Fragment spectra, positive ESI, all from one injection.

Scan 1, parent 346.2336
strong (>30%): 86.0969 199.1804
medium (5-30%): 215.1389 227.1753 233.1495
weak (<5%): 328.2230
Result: Ion C16H32N3O5+, likely [M+H]+ of C16H31N3O5; structure open. Likely class: Polypeptides. Confidence 1.00. Observed at 185 s.
Peaks:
  m/z 86.0969 C5H12N+
  m/z 199.1804 C11H23N2O+
  m/z 215.1389 C10H19N2O3+
  m/z 227.1753 C12H23N2O2+
  m/z 233.1495 C10H21N2O4+
  m/z 328.2230 C16H30N3O4+ (H2O lost)

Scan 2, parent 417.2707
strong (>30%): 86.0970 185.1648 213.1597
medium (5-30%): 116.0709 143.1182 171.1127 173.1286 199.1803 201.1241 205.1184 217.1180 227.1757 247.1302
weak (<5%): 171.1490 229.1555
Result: Ion C19H37N4O6+, likely [M+H]+ of C19H36N4O6; structure open. Likely class: Polypeptides. Confidence 0.96. Observed at 181 s.
Peaks:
  m/z 86.0970 C5H12N+
  m/z 116.0709 C5H10NO2+
  m/z 143.1182 C7H15N2O+
  m/z 171.1127 C8H15N2O2+
  m/z 171.1490 C9H19N2O+
  m/z 173.1286 C8H17N2O2+
  m/z 185.1648 C10H21N2O+
  m/z 199.1803 C11H23N2O+
  m/z 201.1241 C9H17N2O3+
  m/z 205.1184 C8H17N2O4+
  m/z 213.1597 C11H21N2O2+
  m/z 217.1180 C9H17N2O4+
  m/z 227.1757 C12H23N2O2+
  m/z 229.1555 C11H21N2O3+

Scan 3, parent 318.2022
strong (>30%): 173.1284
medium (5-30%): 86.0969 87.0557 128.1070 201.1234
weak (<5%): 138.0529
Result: Ion C14H28N3O5+, likely [M+H]+ of C14H27N3O5; structure open. Likely class: Carboxylic acids and derivatives. Confidence 0.97. Observed at 198 s.
Candidates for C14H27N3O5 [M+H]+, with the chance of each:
  Ser-Leu-Val, CC(C)CC(NC(=O)C(N)CO)C(=O)NC(C(=O)O)C(C)C (0.19)
  Ser-Ile-Val, CCC(C)C(NC(=O)C(N)CO)C(=O)NC(C(=O)O)C(C)C (0.11)
  none of these (0.70)
Peaks:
  m/z 86.0969 C5H12N+
  m/z 87.0557 C3H7N2O+
  m/z 128.1070 C7H14NO+
  m/z 173.1284 C8H17N2O2+
  m/z 201.1234 C9H17N2O3+

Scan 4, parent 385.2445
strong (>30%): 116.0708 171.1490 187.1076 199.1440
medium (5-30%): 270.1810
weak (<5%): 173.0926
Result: Ion C18H33N4O5+, likely [M+H]+ of C18H32N4O5; structure open. Likely class: Polypeptides. Confidence 0.98. Observed at 177 s.
Candidates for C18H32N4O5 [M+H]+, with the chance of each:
  CC(NC(=O)C(NC(=O)C(N)C(C)C)C(C)C)C(=O)N1CCCC1C(=O)O (in silico) (0.22)
  none of these (0.78)
Peaks:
  m/z 116.0708 C5H10NO2+
  m/z 171.1490 C9H19N2O+
  m/z 173.0926 C7H13N2O3+
  m/z 187.1076 C8H15N2O3+
  m/z 199.1440 C10H19N2O2+
  m/z 270.1810 C13H24N3O3+

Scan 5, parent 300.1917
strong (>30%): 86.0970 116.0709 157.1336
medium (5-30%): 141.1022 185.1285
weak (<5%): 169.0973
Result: Ion C14H26N3O4+, likely [M+H]+ of C14H25N3O4; structure open. Likely class: Carboxylic acids and derivatives. Confidence 0.99. Observed at 189 s.
Candidates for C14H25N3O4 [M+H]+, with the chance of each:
  Ala-Ile-Pro, CCC(C)C(NC(=O)C(C)N)C(=O)N1CCCC1C(=O)O (0.11)
  Ala-Leu-Pro, CC(C)CC(NC(=O)C(C)N)C(=O)N1CCCC1C(=O)O (0.09)
  none of these (0.80)
Peaks:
  m/z 86.0970 C5H12N+
  m/z 116.0709 C5H10NO2+
  m/z 141.1022 C7H13N2O+
  m/z 157.1336 C8H17N2O+
  m/z 169.0973 C8H13N2O2+
  m/z 185.1285 C9H17N2O2+

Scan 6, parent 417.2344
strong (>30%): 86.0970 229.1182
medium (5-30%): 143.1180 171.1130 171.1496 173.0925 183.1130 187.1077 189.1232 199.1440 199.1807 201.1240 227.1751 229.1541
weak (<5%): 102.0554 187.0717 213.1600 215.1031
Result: Ion C18H33N4O7+, likely [M+H]+ of C18H32N4O7; structure open. Confidence 0.91. Observed at 190 s.
Peaks:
  m/z 86.0970 C5H12N+
  m/z 102.0554 C4H8NO2+
  m/z 143.1180 C7H15N2O+
  m/z 171.1130 C8H15N2O2+
  m/z 171.1496 C9H19N2O+
  m/z 173.0925 C7H13N2O3+
  m/z 183.1130 C9H15N2O2+
  m/z 187.0717 C7H11N2O4+
  m/z 187.1077 C8H15N2O3+
  m/z 189.1232 C8H17N2O3+
  m/z 199.1440 C10H19N2O2+
  m/z 199.1807 C11H23N2O+
  m/z 201.1240 C9H17N2O3+
  m/z 213.1600 C11H21N2O2+
  m/z 215.1031 C9H15N2O4+
  m/z 227.1751 C12H23N2O2+
  m/z 229.1182 C10H17N2O4+
  m/z 229.1541 C11H21N2O3+

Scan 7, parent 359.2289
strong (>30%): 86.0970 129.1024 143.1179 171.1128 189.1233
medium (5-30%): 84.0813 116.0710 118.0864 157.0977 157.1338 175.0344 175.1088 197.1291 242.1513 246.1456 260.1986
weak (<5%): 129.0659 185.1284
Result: Ion C16H31N4O5+, likely [M+H]+ of C16H30N4O5; structure open. Likely class: Polypeptides. Confidence 0.94. Observed at 187 s.
Peaks:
  m/z 84.0813 C5H10N+
  m/z 86.0970 C5H12N+
  m/z 116.0710 C5H10NO2+
  m/z 118.0864 C5H12NO2+
  m/z 129.0659 C5H9N2O2+
  m/z 129.1024 C6H13N2O+
  m/z 143.1179 C7H15N2O+
  m/z 157.0977 C7H13N2O2+
  m/z 157.1338 C8H17N2O+
  m/z 171.1128 C8H15N2O2+
  m/z 175.0344 C5H7N2O5+
  m/z 175.1088 C7H15N2O3+
  m/z 185.1284 C9H17N2O2+
  m/z 189.1233 C8H17N2O3+
  m/z 197.1291 C10H17N2O2+
  m/z 246.1456 C10H20N3O4+

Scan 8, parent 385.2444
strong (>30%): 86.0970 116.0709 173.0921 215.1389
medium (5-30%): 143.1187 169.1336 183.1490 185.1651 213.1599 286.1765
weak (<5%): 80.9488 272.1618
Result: Ion C18H33N4O5+, likely [M+H]+ of C18H32N4O5; structure open. Likely class: Polypeptides. Confidence 0.95. Observed at 197 s.
Peaks:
  m/z 86.0970 C5H12N+
  m/z 116.0709 C5H10NO2+
  m/z 143.1187 C7H15N2O+
  m/z 169.1336 C9H17N2O+
  m/z 173.0921 C7H13N2O3+
  m/z 183.1490 C10H19N2O+
  m/z 185.1651 C10H21N2O+
  m/z 213.1599 C11H21N2O2+
  m/z 215.1389 C10H19N2O3+
  m/z 286.1765 C13H24N3O4+ (C5H9NO lost)

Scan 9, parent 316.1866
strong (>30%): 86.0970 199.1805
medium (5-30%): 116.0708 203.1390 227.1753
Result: Ion C14H26N3O5+, likely [M+H]+ of C14H25N3O5; structure open. Confidence 0.97. Observed at 179 s.
Candidates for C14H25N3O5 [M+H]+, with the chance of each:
  Ser-Leu-Pro, CC(C)CC(NC(=O)C(N)CO)C(=O)N1CCCC1C(=O)O (0.14)
  Ser-Ile-Pro, CCC(C)C(NC(=O)C(N)CO)C(=O)N1CCCC1C(=O)O (0.05)
  Leu-Ser-Pro, CC(C)CC(N)C(=O)NC(CO)C(=O)N1CCCC1C(=O)O (0.04)
  none of these (0.77)
Peaks:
  m/z 86.0970 C5H12N+
  m/z 116.0708 C5H10NO2+
  m/z 199.1805 C11H23N2O+
  m/z 203.1390 C9H19N2O3+
  m/z 227.1753 C12H23N2O2+ (C2H3NO3 lost)

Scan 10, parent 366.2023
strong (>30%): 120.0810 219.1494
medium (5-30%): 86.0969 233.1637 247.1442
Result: Ion C18H28N3O5+, likely [M+H]+ of C18H27N3O5; structure open. Confidence 0.99. Observed at 192 s.
Peaks:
  m/z 86.0969 C5H12N+
  m/z 120.0810 C8H10N+
  m/z 219.1494 C13H19N2O+
  m/z 247.1442 C14H19N2O2+

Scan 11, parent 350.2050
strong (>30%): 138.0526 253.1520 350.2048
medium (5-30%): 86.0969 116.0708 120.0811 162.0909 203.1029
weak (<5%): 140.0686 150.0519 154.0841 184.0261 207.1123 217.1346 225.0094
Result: Ion C16H29N3NaO4+, likely [M+Na]+ of C16H29N3O4; structure open. Confidence 0.98. Observed at 192 s.
Candidates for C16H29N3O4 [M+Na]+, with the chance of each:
  Ile-Val-Pro, CCC(C)C(N)C(=O)NC(C(=O)N1CCCC1C(=O)O)C(C)C (0.08)
  Leu-Val-Pro, CC(C)CC(N)C(=O)NC(C(=O)N1CCCC1C(=O)O)C(C)C (0.03)
  none of these (0.89)
Peaks:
  m/z 86.0969 C5H12N+
  m/z 116.0708 C5H10NO2+
  m/z 120.0811 C8H10N+
  m/z 138.0526 C5H9NNaO2+
  m/z 140.0686 C5H11NNaO2+
  m/z 154.0841 C6H13NNaO2+
  m/z 162.0909 C10H12NO+
  m/z 203.1029 C8H15N2O4+
  m/z 207.1123 C11H15N2O2+
  m/z 217.1346 C13H17N2O+
  m/z 253.1520 C11H22N2NaO3+ (C5H7NO lost)
  m/z 350.2048 C16H29N3NaO4+ precursor

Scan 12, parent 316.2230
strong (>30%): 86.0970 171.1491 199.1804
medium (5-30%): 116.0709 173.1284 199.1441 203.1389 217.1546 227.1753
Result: Ion C15H30N3O4+, likely [M+H]+ of C15H29N3O4; structure open. Confidence 0.98. Observed at 195 s.
Candidates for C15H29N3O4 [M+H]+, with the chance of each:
  Leu-Leu-Ala, CC(C)CC(N)C(=O)NC(CC(C)C)C(=O)NC(C)C(=O)O (0.14)
  Leu-Ile-Ala, CCC(C)C(NC(=O)C(N)CC(C)C)C(=O)NC(C)C(=O)O (0.06)
  Ile-Leu-Ala, CCC(C)C(N)C(=O)NC(CC(C)C)C(=O)NC(C)C(=O)O (0.05)
  Ile-Ile-Ala, CCC(C)C(N)C(=O)NC(C(=O)NC(C)C(=O)O)C(C)CC (0.04)
  none of these (0.71)
Peaks:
  m/z 86.0970 C5H12N+
  m/z 116.0709 C5H10NO2+
  m/z 171.1491 C9H19N2O+
  m/z 173.1284 C8H17N2O2+
  m/z 199.1441 C10H19N2O2+
  m/z 199.1804 C11H23N2O+
  m/z 203.1389 C9H19N2O3+
  m/z 217.1546 C10H21N2O3+ (C5H9NO lost)
  m/z 227.1753 C12H23N2O2+ (C3H7NO2 lost)

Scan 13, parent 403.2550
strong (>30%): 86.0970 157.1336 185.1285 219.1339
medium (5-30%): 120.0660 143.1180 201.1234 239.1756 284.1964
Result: Ion C18H35N4O6+, likely [M+H]+ of C18H34N4O6; structure open. Likely class: Polypeptides. Confidence 0.97. Observed at 177 s.
Peaks:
  m/z 86.0970 C5H12N+
  m/z 120.0660 C4H10NO3+
  m/z 143.1180 C7H15N2O+
  m/z 157.1336 C8H17N2O+
  m/z 185.1285 C9H17N2O2+
  m/z 201.1234 C9H17N2O3+
  m/z 219.1339 C9H19N2O4+
  m/z 239.1756 C13H23N2O2+
  m/z 284.1964 C14H26N3O3+

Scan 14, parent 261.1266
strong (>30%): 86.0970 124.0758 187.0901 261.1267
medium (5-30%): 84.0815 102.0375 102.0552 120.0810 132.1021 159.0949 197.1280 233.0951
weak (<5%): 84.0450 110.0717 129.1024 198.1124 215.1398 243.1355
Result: Ion formula probably C11H21N2O3S+. Confidence 0.89. Observed at 179 s.
Peaks:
  m/z 84.0450 C4H6NO+
  m/z 84.0815 C5H10N+
  m/z 86.0970 C5H12N+
  m/z 102.0375 C4H8NS+
  m/z 102.0552 C4H8NO2+
  m/z 120.0810 C8H10N+
  m/z 124.0758 C7H10NO+
  m/z 129.1024 C6H13N2O+
  m/z 132.1021 C6H14NO2+
  m/z 159.0949 C7H15N2S+
  m/z 187.0901 C8H15N2OS+ (C3H6O2 lost)
  m/z 197.1280 C10H17N2O2+ (CH4OS lost)
  m/z 198.1124 C10H16NO3+ (CH5NS lost)
  m/z 215.1398 C10H19N2O3+ (CH2S lost)
  m/z 233.0951 C9H17N2O3S+ (C2H4 lost)
  m/z 261.1267 C11H21N2O3S+ precursor

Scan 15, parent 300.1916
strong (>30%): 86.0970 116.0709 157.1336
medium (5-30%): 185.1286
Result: Ion C14H26N3O4+, likely [M+H]+ of C14H25N3O4; structure open. Likely class: Carboxylic acids and derivatives. Confidence 1.00. Observed at 195 s.
Candidates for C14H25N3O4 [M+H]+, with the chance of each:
  Ala-Ile-Pro, CCC(C)C(NC(=O)C(C)N)C(=O)N1CCCC1C(=O)O (0.11)
  Ala-Leu-Pro, CC(C)CC(NC(=O)C(C)N)C(=O)N1CCCC1C(=O)O (0.09)
  none of these (0.80)
Peaks:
  m/z 86.0970 C5H12N+
  m/z 116.0709 C5H10NO2+
  m/z 157.1336 C8H17N2O+
  m/z 185.1286 C9H17N2O2+

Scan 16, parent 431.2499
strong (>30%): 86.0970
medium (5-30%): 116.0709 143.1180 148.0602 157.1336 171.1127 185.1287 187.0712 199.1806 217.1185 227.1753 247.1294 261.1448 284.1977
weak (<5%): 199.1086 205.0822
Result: Ion C19H35N4O7+, likely [M+H]+ of C19H34N4O7; structure open. Likely class: Polypeptides. Confidence 0.91. Observed at 180 s.
Peaks:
  m/z 86.0970 C5H12N+
  m/z 116.0709 C5H10NO2+
  m/z 143.1180 C7H15N2O+
  m/z 148.0602 C5H10NO4+
  m/z 157.1336 C8H17N2O+
  m/z 171.1127 C8H15N2O2+
  m/z 185.1287 C9H17N2O2+
  m/z 187.0712 C7H11N2O4+
  m/z 199.1086 C9H15N2O3+
  m/z 199.1806 C11H23N2O+
  m/z 205.0822 C7H13N2O5+
  m/z 217.1185 C9H17N2O4+
  m/z 227.1753 C12H23N2O2+
  m/z 247.1294 C10H19N2O5+
  m/z 261.1448 C11H21N2O5+
  m/z 284.1977 C14H26N3O3+

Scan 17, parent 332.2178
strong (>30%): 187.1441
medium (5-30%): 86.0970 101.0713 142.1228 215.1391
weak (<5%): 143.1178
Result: Ion C15H30N3O5+, likely [M+H]+ of C15H29N3O5; structure open. Likely class: Carboxylic acids and derivatives. Confidence 0.99. Observed at 194 s.
Candidates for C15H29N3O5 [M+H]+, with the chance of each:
  Thr-Leu-Val, CC(C)CC(NC(=O)C(N)C(C)O)C(=O)NC(C(=O)O)C(C)C (0.16)
  Thr-Ile-Val, CCC(C)C(NC(=O)C(N)C(C)O)C(=O)NC(C(=O)O)C(C)C (0.11)
  none of these (0.73)
Peaks:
  m/z 86.0970 C5H12N+
  m/z 101.0713 C4H9N2O+
  m/z 142.1228 C8H16NO+
  m/z 143.1178 C7H15N2O+
  m/z 187.1441 C9H19N2O2+
  m/z 215.1391 C10H19N2O3+

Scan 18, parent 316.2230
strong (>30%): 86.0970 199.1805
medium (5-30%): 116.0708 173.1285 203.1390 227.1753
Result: Ion C15H30N3O4+, likely [M+H]+ of C15H29N3O4; structure open. Likely class: Polypeptides. Confidence 1.00. Observed at 189 s.
Candidates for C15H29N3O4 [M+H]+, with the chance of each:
  Ile-Ile-Ala, CCC(C)C(N)C(=O)NC(C(=O)NC(C)C(=O)O)C(C)CC (0.09)
  Leu-Leu-Ala, CC(C)CC(N)C(=O)NC(CC(C)C)C(=O)NC(C)C(=O)O (0.06)
  Ile-Leu-Ala, CCC(C)C(N)C(=O)NC(CC(C)C)C(=O)NC(C)C(=O)O (0.06)
  Leu-Ile-Ala, CCC(C)C(NC(=O)C(N)CC(C)C)C(=O)NC(C)C(=O)O (0.05)
  none of these (0.74)
Peaks:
  m/z 86.0970 C5H12N+
  m/z 116.0708 C5H10NO2+
  m/z 173.1285 C8H17N2O2+
  m/z 199.1805 C11H23N2O+
  m/z 203.1390 C9H19N2O3+
  m/z 227.1753 C12H23N2O2+ (C3H7NO2 lost)

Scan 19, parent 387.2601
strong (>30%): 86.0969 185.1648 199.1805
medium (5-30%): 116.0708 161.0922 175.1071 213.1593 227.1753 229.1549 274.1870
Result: Ion C18H35N4O5+, likely [M+H]+ of C18H34N4O5; structure open. Likely class: Polypeptides. Confidence 0.96. Observed at 195 s.
Candidates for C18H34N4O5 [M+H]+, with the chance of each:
  CCC(C)C(NC(=O)C(N)CC(C)C)C(=O)NC(C)C(=O)NC(C)C(=O)O (in silico) (0.04)
  CCC(C)C(N)C(=O)NC(CC(C)C)C(=O)NC(C)C(=O)NC(C)C(=O)O (in silico) (0.04)
  CCC(C)C(N)C(=O)NC(C(=O)NC(C)C(=O)NC(C)C(=O)O)C(C)CC (in silico) (0.04)
  none of these (0.88)
Peaks:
  m/z 86.0969 C5H12N+
  m/z 116.0708 C5H10NO2+
  m/z 161.0922 C6H13N2O3+
  m/z 175.1071 C7H15N2O3+
  m/z 185.1648 C10H21N2O+
  m/z 199.1805 C11H23N2O+
  m/z 213.1593 C11H21N2O2+
  m/z 227.1753 C12H23N2O2+
  m/z 229.1549 C11H21N2O3+

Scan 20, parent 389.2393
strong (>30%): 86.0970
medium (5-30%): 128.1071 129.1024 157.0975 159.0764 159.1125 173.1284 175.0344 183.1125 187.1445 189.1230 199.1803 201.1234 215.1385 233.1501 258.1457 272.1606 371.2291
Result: Ion C17H33N4O6+, likely [M+H]+ of C17H32N4O6; structure open. Likely class: Polypeptides. Confidence 0.99. Observed at 191 s.
Peaks:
  m/z 86.0970 C5H12N+
  m/z 128.1071 C7H14NO+
  m/z 129.1024 C6H13N2O+
  m/z 157.0975 C7H13N2O2+
  m/z 159.0764 C6H11N2O3+
  m/z 159.1125 C7H15N2O2+
  m/z 173.1284 C8H17N2O2+
  m/z 175.0344 C5H7N2O5+
  m/z 183.1125 C9H15N2O2+
  m/z 187.1445 C9H19N2O2+
  m/z 189.1230 C8H17N2O3+
  m/z 199.1803 C11H23N2O+
  m/z 201.1234 C9H17N2O3+
  m/z 215.1385 C10H19N2O3+
  m/z 233.1501 C10H21N2O4+
  m/z 258.1457 C11H20N3O4+
  m/z 272.1606 C12H22N3O4+
  m/z 371.2291 C17H31N4O5+ (H2O lost)

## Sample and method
Source given for the study: environmental samples
MS platform: Q Exactive
Preparation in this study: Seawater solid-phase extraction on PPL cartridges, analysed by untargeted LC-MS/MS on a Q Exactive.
This injection: material: coastal sea water DOM; extract: PPL solid-phase extraction
Dataset: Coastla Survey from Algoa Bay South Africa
